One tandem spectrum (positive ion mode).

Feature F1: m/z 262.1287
FAINT: 72.0812 [C4H10N+]	118.0865 [C5H12NO2+]	203.0533. MODERATE: 80.9481	85.0286 [C4H5O2+]	216.1232 [C10H18NO4+ (loss of CH2O2)]	244.1180 [C11H18NO5+ (loss of H2O)]. INTENSE: 82.9451	135.0032	262.1286 [precursor].
-> [M+H]+ of CAR 4:1;O2, C11H19NO6 (rule-based lipid annotation). Only the carbons, unsaturation and extra oxygens of the chain are known. Elutes at 0.3 min.

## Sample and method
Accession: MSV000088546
